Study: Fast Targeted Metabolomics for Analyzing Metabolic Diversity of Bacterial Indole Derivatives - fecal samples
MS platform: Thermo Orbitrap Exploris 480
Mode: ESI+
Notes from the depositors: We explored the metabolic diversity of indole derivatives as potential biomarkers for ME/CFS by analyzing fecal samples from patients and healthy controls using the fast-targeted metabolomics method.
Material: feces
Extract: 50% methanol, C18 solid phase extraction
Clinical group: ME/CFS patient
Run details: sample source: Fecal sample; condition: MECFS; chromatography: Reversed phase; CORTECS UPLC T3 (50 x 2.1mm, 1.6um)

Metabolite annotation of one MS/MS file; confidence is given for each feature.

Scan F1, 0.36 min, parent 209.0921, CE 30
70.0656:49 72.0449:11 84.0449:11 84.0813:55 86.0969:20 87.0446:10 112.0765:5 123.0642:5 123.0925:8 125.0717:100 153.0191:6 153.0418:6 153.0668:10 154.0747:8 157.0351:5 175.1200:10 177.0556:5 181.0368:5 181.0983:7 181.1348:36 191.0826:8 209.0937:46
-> The ion is C10H13N2O3+.
Annotated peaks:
  70.0656 C4H8N+
  72.0449 C3H6NO+
  84.0449 C4H6NO+
  84.0813 C5H10N+
  87.0446 C4H7O2+
  112.0765 C6H10NO+ loss of C4H3NO2
  123.0925 C7H11N2+ loss of C3H2O3
  125.0717 C6H9N2O+ loss of C4H4O2
  153.0668 C7H9N2O2+ loss of C3H4O
  181.0983 C9H13N2O2+ loss of CO
  191.0826 C10H11N2O2+ loss of H2O
  209.0937 C10H13N2O3+ (precursor)

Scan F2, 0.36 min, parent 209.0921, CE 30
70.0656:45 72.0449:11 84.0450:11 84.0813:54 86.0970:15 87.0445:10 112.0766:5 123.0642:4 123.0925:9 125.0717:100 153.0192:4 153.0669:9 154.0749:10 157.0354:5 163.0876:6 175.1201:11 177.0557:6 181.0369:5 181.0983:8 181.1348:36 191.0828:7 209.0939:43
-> The ion is C10H13N2O3+.
Annotated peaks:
  70.0656 C4H8N+
  72.0449 C3H6NO+
  84.0450 C4H6NO+
  84.0813 C5H10N+
  87.0445 C4H7O2+
  112.0766 C6H10NO+ loss of C4H3NO2
  123.0925 C7H11N2+ loss of C3H2O3
  125.0717 C6H9N2O+ loss of C4H4O2
  153.0669 C7H9N2O2+ loss of C3H4O
  154.0749 C7H10N2O2+•
  163.0876 C9H11N2O+ loss of CH2O2
  181.0983 C9H13N2O2+ loss of CO
  191.0828 C10H11N2O2+ loss of H2O
  209.0939 C10H13N2O3+ (precursor)

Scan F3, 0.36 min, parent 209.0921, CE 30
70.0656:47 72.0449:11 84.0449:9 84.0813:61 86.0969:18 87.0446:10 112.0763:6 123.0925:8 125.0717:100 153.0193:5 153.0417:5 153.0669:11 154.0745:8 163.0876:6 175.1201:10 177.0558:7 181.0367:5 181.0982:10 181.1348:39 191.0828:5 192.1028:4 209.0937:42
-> The ion is C10H13N2O3+.
Annotated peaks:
  70.0656 C4H8N+
  72.0449 C3H6NO+
  84.0449 C4H6NO+
  84.0813 C5H10N+
  87.0446 C4H7O2+
  112.0763 C6H10NO+ loss of C4H3NO2
  123.0925 C7H11N2+ loss of C3H2O3
  125.0717 C6H9N2O+ loss of C4H4O2
  153.0669 C7H9N2O2+ loss of C3H4O
  163.0876 C9H11N2O+ loss of CH2O2
  181.0982 C9H13N2O2+ loss of CO
  191.0828 C10H11N2O2+ loss of H2O
  209.0937 C10H13N2O3+ (precursor)

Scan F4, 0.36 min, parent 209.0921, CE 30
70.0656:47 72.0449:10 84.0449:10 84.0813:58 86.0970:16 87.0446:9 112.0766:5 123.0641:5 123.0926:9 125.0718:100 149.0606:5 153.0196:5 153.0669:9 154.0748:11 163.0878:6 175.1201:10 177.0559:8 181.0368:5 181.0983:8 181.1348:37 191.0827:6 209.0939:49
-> The ion is C10H13N2O3+.
Annotated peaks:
  70.0656 C4H8N+
  72.0449 C3H6NO+
  84.0449 C4H6NO+
  84.0813 C5H10N+
  87.0446 C4H7O2+
  112.0766 C6H10NO+ loss of C4H3NO2
  123.0926 C7H11N2+ loss of C3H2O3
  125.0718 C6H9N2O+ loss of C4H4O2
  149.0606 C9H9O2+ loss of CH4N2O
  153.0669 C7H9N2O2+ loss of C3H4O
  154.0748 C7H10N2O2+•
  163.0878 C9H11N2O+ loss of CH2O2
  181.0983 C9H13N2O2+ loss of CO
  191.0827 C10H11N2O2+ loss of H2O
  209.0939 C10H13N2O3+ (precursor)

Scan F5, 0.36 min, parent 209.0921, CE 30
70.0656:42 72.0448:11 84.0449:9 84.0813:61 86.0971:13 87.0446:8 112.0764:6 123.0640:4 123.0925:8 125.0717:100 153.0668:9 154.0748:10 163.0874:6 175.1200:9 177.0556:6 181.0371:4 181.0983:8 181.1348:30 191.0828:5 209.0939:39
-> The ion is C10H13N2O3+.
Annotated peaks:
  70.0656 C4H8N+
  72.0448 C3H6NO+
  84.0449 C4H6NO+
  84.0813 C5H10N+
  87.0446 C4H7O2+
  112.0764 C6H10NO+ loss of C4H3NO2
  123.0925 C7H11N2+ loss of C3H2O3
  125.0717 C6H9N2O+ loss of C4H4O2
  153.0668 C7H9N2O2+ loss of C3H4O
  163.0874 C9H11N2O+ loss of CH2O2
  181.0983 C9H13N2O2+ loss of CO
  191.0828 C10H11N2O2+ loss of H2O
  209.0939 C10H13N2O3+ (precursor)

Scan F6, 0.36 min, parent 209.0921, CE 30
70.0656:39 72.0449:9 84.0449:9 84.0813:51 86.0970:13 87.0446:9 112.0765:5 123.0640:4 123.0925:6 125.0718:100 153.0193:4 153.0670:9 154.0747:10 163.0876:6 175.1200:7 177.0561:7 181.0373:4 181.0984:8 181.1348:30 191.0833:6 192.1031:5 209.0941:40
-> The ion is C10H13N2O3+.
Annotated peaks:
  70.0656 C4H8N+
  72.0449 C3H6NO+
  84.0449 C4H6NO+
  84.0813 C5H10N+
  87.0446 C4H7O2+
  112.0765 C6H10NO+ loss of C4H3NO2
  123.0925 C7H11N2+ loss of C3H2O3
  125.0718 C6H9N2O+ loss of C4H4O2
  153.0670 C7H9N2O2+ loss of C3H4O
  163.0876 C9H11N2O+ loss of CH2O2
  181.0984 C9H13N2O2+ loss of CO
  191.0833 C10H11N2O2+ loss of H2O
  209.0941 C10H13N2O3+ (precursor)

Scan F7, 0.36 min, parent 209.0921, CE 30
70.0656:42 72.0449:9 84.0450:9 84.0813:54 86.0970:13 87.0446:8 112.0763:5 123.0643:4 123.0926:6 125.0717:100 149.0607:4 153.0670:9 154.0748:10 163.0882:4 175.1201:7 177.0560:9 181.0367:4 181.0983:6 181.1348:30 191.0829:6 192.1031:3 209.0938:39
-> The ion is C10H13N2O3+.
Annotated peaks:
  70.0656 C4H8N+
  72.0449 C3H6NO+
  84.0450 C4H6NO+
  84.0813 C5H10N+
  87.0446 C4H7O2+
  112.0763 C6H10NO+ loss of C4H3NO2
  123.0926 C7H11N2+ loss of C3H2O3
  125.0717 C6H9N2O+ loss of C4H4O2
  149.0607 C9H9O2+ loss of CH4N2O
  153.0670 C7H9N2O2+ loss of C3H4O
  163.0882 C9H11N2O+ loss of CH2O2
  181.0983 C9H13N2O2+ loss of CO
  191.0829 C10H11N2O2+ loss of H2O
  209.0938 C10H13N2O3+ (precursor)

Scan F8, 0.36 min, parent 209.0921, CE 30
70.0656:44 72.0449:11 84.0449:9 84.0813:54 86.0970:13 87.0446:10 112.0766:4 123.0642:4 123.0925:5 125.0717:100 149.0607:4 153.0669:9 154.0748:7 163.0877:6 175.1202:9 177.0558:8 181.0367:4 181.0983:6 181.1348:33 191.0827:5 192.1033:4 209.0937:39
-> The ion is C10H13N2O3+.
Annotated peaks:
  70.0656 C4H8N+
  72.0449 C3H6NO+
  84.0449 C4H6NO+
  84.0813 C5H10N+
  87.0446 C4H7O2+
  123.0925 C7H11N2+ loss of C3H2O3
  125.0717 C6H9N2O+ loss of C4H4O2
  153.0669 C7H9N2O2+ loss of C3H4O
  163.0877 C9H11N2O+ loss of CH2O2
  181.0983 C9H13N2O2+ loss of CO
  191.0827 C10H11N2O2+ loss of H2O
  209.0937 C10H13N2O3+ (precursor)

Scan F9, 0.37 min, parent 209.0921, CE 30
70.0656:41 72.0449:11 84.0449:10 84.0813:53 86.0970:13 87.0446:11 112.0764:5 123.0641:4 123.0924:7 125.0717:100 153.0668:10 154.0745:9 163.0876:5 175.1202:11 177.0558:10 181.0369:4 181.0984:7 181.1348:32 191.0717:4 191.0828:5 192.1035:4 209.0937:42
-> The ion is C10H13N2O3+.
Annotated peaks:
  70.0656 C4H8N+
  72.0449 C3H6NO+
  84.0449 C4H6NO+
  84.0813 C5H10N+
  87.0446 C4H7O2+
  112.0764 C6H10NO+ loss of C4H3NO2
  123.0924 C7H11N2+ loss of C3H2O3
  125.0717 C6H9N2O+ loss of C4H4O2
  153.0668 C7H9N2O2+ loss of C3H4O
  163.0876 C9H11N2O+ loss of CH2O2
  181.0984 C9H13N2O2+ loss of CO
  191.0828 C10H11N2O2+ loss of H2O
  209.0937 C10H13N2O3+ (precursor)

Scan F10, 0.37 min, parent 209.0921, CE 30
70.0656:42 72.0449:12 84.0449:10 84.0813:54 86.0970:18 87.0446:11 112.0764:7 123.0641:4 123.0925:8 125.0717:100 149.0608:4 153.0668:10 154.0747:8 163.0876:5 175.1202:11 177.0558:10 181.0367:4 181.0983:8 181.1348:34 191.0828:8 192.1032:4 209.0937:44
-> The ion is C10H13N2O3+.
Annotated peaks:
  70.0656 C4H8N+
  72.0449 C3H6NO+
  84.0449 C4H6NO+
  84.0813 C5H10N+
  87.0446 C4H7O2+
  112.0764 C6H10NO+ loss of C4H3NO2
  123.0925 C7H11N2+ loss of C3H2O3
  125.0717 C6H9N2O+ loss of C4H4O2
  149.0608 C9H9O2+ loss of CH4N2O
  153.0668 C7H9N2O2+ loss of C3H4O
  163.0876 C9H11N2O+ loss of CH2O2
  181.0983 C9H13N2O2+ loss of CO
  191.0828 C10H11N2O2+ loss of H2O
  209.0937 C10H13N2O3+ (precursor)

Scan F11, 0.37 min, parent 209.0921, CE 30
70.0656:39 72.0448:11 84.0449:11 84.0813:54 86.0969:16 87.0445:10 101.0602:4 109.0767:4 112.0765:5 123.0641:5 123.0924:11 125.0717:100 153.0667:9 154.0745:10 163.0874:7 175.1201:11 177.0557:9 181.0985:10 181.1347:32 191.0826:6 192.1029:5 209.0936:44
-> The ion is C10H13N2O3+.
Annotated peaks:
  70.0656 C4H8N+
  72.0448 C3H6NO+
  84.0449 C4H6NO+
  84.0813 C5H10N+
  87.0445 C4H7O2+
  109.0767 C6H9N2+
  112.0765 C6H10NO+ loss of C4H3NO2
  123.0924 C7H11N2+ loss of C3H2O3
  125.0717 C6H9N2O+ loss of C4H4O2
  153.0667 C7H9N2O2+ loss of C3H4O
  154.0745 C7H10N2O2+•
  163.0874 C9H11N2O+ loss of CH2O2
  181.0985 C9H13N2O2+ loss of CO
  191.0826 C10H11N2O2+ loss of H2O
  209.0936 C10H13N2O3+ (precursor)

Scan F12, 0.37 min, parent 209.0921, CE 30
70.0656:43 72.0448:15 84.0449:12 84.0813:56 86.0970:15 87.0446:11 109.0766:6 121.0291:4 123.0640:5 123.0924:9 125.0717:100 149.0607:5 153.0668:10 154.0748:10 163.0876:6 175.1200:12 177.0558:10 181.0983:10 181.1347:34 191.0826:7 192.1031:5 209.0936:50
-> The ion is C10H13N2O3+.
Annotated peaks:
  70.0656 C4H8N+
  72.0448 C3H6NO+
  84.0449 C4H6NO+
  84.0813 C5H10N+
  87.0446 C4H7O2+
  109.0766 C6H9N2+
  121.0291 C7H5O2+ loss of C3H8N2O
  123.0924 C7H11N2+ loss of C3H2O3
  125.0717 C6H9N2O+ loss of C4H4O2
  149.0607 C9H9O2+ loss of CH4N2O
  153.0668 C7H9N2O2+ loss of C3H4O
  163.0876 C9H11N2O+ loss of CH2O2
  181.0983 C9H13N2O2+ loss of CO
  191.0826 C10H11N2O2+ loss of H2O
  209.0936 C10H13N2O3+ (precursor)

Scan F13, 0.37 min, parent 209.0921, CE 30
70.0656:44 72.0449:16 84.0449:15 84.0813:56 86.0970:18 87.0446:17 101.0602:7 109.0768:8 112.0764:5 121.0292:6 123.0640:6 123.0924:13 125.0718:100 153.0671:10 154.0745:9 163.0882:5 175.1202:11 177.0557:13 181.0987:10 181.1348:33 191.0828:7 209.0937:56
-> The ion is C10H13N2O3+.
Annotated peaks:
  70.0656 C4H8N+
  72.0449 C3H6NO+
  84.0449 C4H6NO+
  84.0813 C5H10N+
  87.0446 C4H7O2+
  101.0602 C5H9O2+
  109.0768 C6H9N2+
  112.0764 C6H10NO+ loss of C4H3NO2
  121.0292 C7H5O2+ loss of C3H8N2O
  123.0924 C7H11N2+ loss of C3H2O3
  125.0718 C6H9N2O+ loss of C4H4O2
  153.0671 C7H9N2O2+ loss of C3H4O
  163.0882 C9H11N2O+ loss of CH2O2
  181.0987 C9H13N2O2+ loss of CO
  191.0828 C10H11N2O2+ loss of H2O
  209.0937 C10H13N2O3+ (precursor)

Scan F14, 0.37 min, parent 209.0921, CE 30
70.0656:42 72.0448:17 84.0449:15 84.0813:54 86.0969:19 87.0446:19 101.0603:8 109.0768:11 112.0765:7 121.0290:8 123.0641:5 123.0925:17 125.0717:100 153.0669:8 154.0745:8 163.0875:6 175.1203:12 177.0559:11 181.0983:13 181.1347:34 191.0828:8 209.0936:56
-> The ion is C10H13N2O3+.
Annotated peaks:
  70.0656 C4H8N+
  72.0448 C3H6NO+
  84.0449 C4H6NO+
  84.0813 C5H10N+
  87.0446 C4H7O2+
  101.0603 C5H9O2+
  109.0768 C6H9N2+
  112.0765 C6H10NO+ loss of C4H3NO2
  121.0290 C7H5O2+ loss of C3H8N2O
  123.0925 C7H11N2+ loss of C3H2O3
  125.0717 C6H9N2O+ loss of C4H4O2
  153.0669 C7H9N2O2+ loss of C3H4O
  163.0875 C9H11N2O+ loss of CH2O2
  181.0983 C9H13N2O2+ loss of CO
  191.0828 C10H11N2O2+ loss of H2O
  209.0936 C10H13N2O3+ (precursor)

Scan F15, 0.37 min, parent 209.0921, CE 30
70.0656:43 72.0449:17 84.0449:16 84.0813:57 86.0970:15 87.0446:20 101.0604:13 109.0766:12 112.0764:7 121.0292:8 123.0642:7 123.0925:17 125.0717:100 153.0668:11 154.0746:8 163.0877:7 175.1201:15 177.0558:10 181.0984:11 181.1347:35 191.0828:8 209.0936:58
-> The ion is C10H13N2O3+.
Annotated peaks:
  70.0656 C4H8N+
  72.0449 C3H6NO+
  84.0449 C4H6NO+
  84.0813 C5H10N+
  87.0446 C4H7O2+
  101.0604 C5H9O2+
  109.0766 C6H9N2+
  112.0764 C6H10NO+ loss of C4H3NO2
  121.0292 C7H5O2+ loss of C3H8N2O
  123.0925 C7H11N2+ loss of C3H2O3
  125.0717 C6H9N2O+ loss of C4H4O2
  153.0668 C7H9N2O2+ loss of C3H4O
  163.0877 C9H11N2O+ loss of CH2O2
  181.0984 C9H13N2O2+ loss of CO
  191.0828 C10H11N2O2+ loss of H2O
  209.0936 C10H13N2O3+ (precursor)

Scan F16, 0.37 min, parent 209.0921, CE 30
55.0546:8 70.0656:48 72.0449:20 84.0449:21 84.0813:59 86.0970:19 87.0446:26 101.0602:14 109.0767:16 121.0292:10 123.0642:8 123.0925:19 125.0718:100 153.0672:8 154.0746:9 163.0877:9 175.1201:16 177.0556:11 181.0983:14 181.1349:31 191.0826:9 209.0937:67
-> The ion is C10H13N2O3+.
Annotated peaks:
  55.0546 C4H7+
  70.0656 C4H8N+
  72.0449 C3H6NO+
  84.0449 C4H6NO+
  84.0813 C5H10N+
  87.0446 C4H7O2+
  101.0602 C5H9O2+
  109.0767 C6H9N2+
  121.0292 C7H5O2+ loss of C3H8N2O
  123.0925 C7H11N2+ loss of C3H2O3
  125.0718 C6H9N2O+ loss of C4H4O2
  153.0672 C7H9N2O2+ loss of C3H4O
  163.0877 C9H11N2O+ loss of CH2O2
  181.0983 C9H13N2O2+ loss of CO
  191.0826 C10H11N2O2+ loss of H2O
  209.0937 C10H13N2O3+ (precursor)

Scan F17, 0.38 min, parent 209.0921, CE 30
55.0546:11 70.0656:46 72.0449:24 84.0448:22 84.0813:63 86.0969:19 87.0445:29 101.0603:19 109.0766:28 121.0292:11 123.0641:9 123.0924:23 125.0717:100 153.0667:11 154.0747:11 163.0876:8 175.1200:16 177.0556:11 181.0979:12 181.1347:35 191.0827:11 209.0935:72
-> The ion is C10H13N2O3+.
Annotated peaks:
  55.0546 C4H7+
  70.0656 C4H8N+
  72.0449 C3H6NO+
  84.0448 C4H6NO+
  84.0813 C5H10N+
  87.0445 C4H7O2+
  101.0603 C5H9O2+
  109.0766 C6H9N2+
  121.0292 C7H5O2+ loss of C3H8N2O
  123.0924 C7H11N2+ loss of C3H2O3
  125.0717 C6H9N2O+ loss of C4H4O2
  153.0667 C7H9N2O2+ loss of C3H4O
  154.0747 C7H10N2O2+•
  163.0876 C9H11N2O+ loss of CH2O2
  181.0979 C9H13N2O2+ loss of CO
  191.0827 C10H11N2O2+ loss of H2O
  209.0935 C10H13N2O3+ (precursor)

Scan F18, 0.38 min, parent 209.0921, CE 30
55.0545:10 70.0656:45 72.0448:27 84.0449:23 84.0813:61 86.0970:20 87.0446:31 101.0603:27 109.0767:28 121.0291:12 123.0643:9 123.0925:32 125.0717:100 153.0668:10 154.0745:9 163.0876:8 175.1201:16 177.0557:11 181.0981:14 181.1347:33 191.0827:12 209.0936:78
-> The ion is C10H13N2O3+.
Annotated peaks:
  55.0545 C4H7+
  70.0656 C4H8N+
  72.0448 C3H6NO+
  84.0449 C4H6NO+
  84.0813 C5H10N+
  87.0446 C4H7O2+
  101.0603 C5H9O2+
  109.0767 C6H9N2+
  121.0291 C7H5O2+ loss of C3H8N2O
  123.0925 C7H11N2+ loss of C3H2O3
  125.0717 C6H9N2O+ loss of C4H4O2
  153.0668 C7H9N2O2+ loss of C3H4O
  163.0876 C9H11N2O+ loss of CH2O2
  181.0981 C9H13N2O2+ loss of CO
  191.0827 C10H11N2O2+ loss of H2O
  209.0936 C10H13N2O3+ (precursor)

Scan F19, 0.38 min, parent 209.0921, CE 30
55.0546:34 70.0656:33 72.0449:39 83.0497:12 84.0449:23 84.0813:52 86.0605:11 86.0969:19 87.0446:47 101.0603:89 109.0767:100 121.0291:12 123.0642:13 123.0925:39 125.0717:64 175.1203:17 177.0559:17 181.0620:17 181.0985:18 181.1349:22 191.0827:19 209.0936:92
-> Ion C10H13N2O3+, likely [M+H]+ of C10H12N2O3; structure open.
Annotated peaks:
  55.0546 C4H7+
  70.0656 C4H8N+
  72.0449 C3H6NO+
  83.0497 C5H7O+
  84.0449 C4H6NO+
  84.0813 C5H10N+
  86.0605 C4H8NO+
  87.0446 C4H7O2+
  101.0603 C5H9O2+
  109.0767 C6H9N2+
  121.0291 C7H5O2+ loss of C3H8N2O
  123.0925 C7H11N2+ loss of C3H2O3
  125.0717 C6H9N2O+ loss of C4H4O2
  181.0620 C8H9N2O3+ loss of C2H4
  181.0985 C9H13N2O2+ loss of CO
  191.0827 C10H11N2O2+ loss of H2O
  209.0936 C10H13N2O3+ (precursor)

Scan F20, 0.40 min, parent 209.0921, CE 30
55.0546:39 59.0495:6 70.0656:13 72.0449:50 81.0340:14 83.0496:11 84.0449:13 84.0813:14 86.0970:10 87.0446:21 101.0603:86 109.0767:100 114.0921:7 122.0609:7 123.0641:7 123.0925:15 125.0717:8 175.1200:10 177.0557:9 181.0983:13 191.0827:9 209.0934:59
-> Ion C10H13N2O3+, likely [M+H]+ of C10H12N2O3; structure open.
Annotated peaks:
  55.0546 C4H7+
  59.0495 C3H7O+
  70.0656 C4H8N+
  72.0449 C3H6NO+
  81.0340 C5H5O+
  83.0496 C5H7O+
  84.0449 C4H6NO+
  84.0813 C5H10N+
  87.0446 C4H7O2+
  101.0603 C5H9O2+
  109.0767 C6H9N2+
  122.0609 C7H8NO+ loss of C3H5NO2
  123.0925 C7H11N2+ loss of C3H2O3
  125.0717 C6H9N2O+ loss of C4H4O2
  181.0983 C9H13N2O2+ loss of CO
  191.0827 C10H11N2O2+ loss of H2O
  209.0934 C10H13N2O3+ (precursor)

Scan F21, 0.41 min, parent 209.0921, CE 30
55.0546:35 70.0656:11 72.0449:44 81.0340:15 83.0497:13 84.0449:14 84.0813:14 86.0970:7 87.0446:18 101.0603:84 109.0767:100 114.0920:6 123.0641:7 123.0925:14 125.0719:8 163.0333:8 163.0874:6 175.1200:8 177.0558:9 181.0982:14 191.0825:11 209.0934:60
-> Ion C10H13N2O3+, likely [M+H]+ of C10H12N2O3; structure open.
Annotated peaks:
  55.0546 C4H7+
  70.0656 C4H8N+
  72.0449 C3H6NO+
  81.0340 C5H5O+
  83.0497 C5H7O+
  84.0449 C4H6NO+
  84.0813 C5H10N+
  87.0446 C4H7O2+
  101.0603 C5H9O2+
  109.0767 C6H9N2+
  123.0925 C7H11N2+ loss of C3H2O3
  125.0719 C6H9N2O+ loss of C4H4O2
  163.0874 C9H11N2O+ loss of CH2O2
  181.0982 C9H13N2O2+ loss of CO
  191.0825 C10H11N2O2+ loss of H2O
  209.0934 C10H13N2O3+ (precursor)

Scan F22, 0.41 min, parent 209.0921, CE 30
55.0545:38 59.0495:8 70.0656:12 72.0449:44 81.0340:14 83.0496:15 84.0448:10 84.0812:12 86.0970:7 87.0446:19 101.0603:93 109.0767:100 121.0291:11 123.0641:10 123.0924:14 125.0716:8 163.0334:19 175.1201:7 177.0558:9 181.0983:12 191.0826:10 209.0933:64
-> Ion C10H13N2O3+, likely [M+H]+ of C10H12N2O3; structure open.
Annotated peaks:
  55.0545 C4H7+
  59.0495 C3H7O+
  70.0656 C4H8N+
  72.0449 C3H6NO+
  81.0340 C5H5O+
  83.0496 C5H7O+
  84.0448 C4H6NO+
  84.0812 C5H10N+
  87.0446 C4H7O2+
  101.0603 C5H9O2+
  109.0767 C6H9N2+
  121.0291 C7H5O2+ loss of C3H8N2O
  123.0924 C7H11N2+ loss of C3H2O3
  125.0716 C6H9N2O+ loss of C4H4O2
  181.0983 C9H13N2O2+ loss of CO
  191.0826 C10H11N2O2+ loss of H2O
  209.0933 C10H13N2O3+ (precursor)

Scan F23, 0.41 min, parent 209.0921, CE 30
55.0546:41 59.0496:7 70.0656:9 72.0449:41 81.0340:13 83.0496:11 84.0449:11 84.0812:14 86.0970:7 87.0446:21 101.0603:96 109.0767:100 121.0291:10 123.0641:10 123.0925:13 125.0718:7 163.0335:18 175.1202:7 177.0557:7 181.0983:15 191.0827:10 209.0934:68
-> Ion C10H13N2O3+, likely [M+H]+ of C10H12N2O3; structure open.
Annotated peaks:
  55.0546 C4H7+
  59.0496 C3H7O+
  70.0656 C4H8N+
  72.0449 C3H6NO+
  81.0340 C5H5O+
  83.0496 C5H7O+
  84.0449 C4H6NO+
  84.0812 C5H10N+
  87.0446 C4H7O2+
  101.0603 C5H9O2+
  109.0767 C6H9N2+
  121.0291 C7H5O2+ loss of C3H8N2O
  123.0925 C7H11N2+ loss of C3H2O3
  125.0718 C6H9N2O+ loss of C4H4O2
  181.0983 C9H13N2O2+ loss of CO
  191.0827 C10H11N2O2+ loss of H2O
  209.0934 C10H13N2O3+ (precursor)

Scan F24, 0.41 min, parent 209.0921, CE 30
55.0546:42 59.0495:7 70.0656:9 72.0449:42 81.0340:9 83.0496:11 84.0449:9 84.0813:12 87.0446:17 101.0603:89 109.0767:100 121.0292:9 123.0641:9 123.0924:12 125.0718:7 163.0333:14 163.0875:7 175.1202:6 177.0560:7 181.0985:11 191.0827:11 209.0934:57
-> Ion C10H13N2O3+, likely [M+H]+ of C10H12N2O3; structure open.
Annotated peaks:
  55.0546 C4H7+
  59.0495 C3H7O+
  70.0656 C4H8N+
  72.0449 C3H6NO+
  81.0340 C5H5O+
  83.0496 C5H7O+
  84.0449 C4H6NO+
  84.0813 C5H10N+
  87.0446 C4H7O2+
  101.0603 C5H9O2+
  109.0767 C6H9N2+
  121.0292 C7H5O2+ loss of C3H8N2O
  123.0924 C7H11N2+ loss of C3H2O3
  125.0718 C6H9N2O+ loss of C4H4O2
  163.0875 C9H11N2O+ loss of CH2O2
  181.0985 C9H13N2O2+ loss of CO
  191.0827 C10H11N2O2+ loss of H2O
  209.0934 C10H13N2O3+ (precursor)

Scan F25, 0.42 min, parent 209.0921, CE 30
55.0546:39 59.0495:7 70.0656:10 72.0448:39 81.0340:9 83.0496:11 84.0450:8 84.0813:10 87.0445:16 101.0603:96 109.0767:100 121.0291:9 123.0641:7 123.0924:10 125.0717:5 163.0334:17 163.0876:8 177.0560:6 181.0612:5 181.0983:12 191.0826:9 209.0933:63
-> Ion C10H13N2O3+, likely [M+H]+ of C10H12N2O3; structure open.
Annotated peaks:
  55.0546 C4H7+
  59.0495 C3H7O+
  70.0656 C4H8N+
  72.0448 C3H6NO+
  81.0340 C5H5O+
  83.0496 C5H7O+
  84.0450 C4H6NO+
  84.0813 C5H10N+
  87.0445 C4H7O2+
  101.0603 C5H9O2+
  109.0767 C6H9N2+
  121.0291 C7H5O2+ loss of C3H8N2O
  123.0924 C7H11N2+ loss of C3H2O3
  125.0717 C6H9N2O+ loss of C4H4O2
  163.0876 C9H11N2O+ loss of CH2O2
  181.0612 C8H9N2O3+ loss of C2H4
  181.0983 C9H13N2O2+ loss of CO
  191.0826 C10H11N2O2+ loss of H2O
  209.0933 C10H13N2O3+ (precursor)
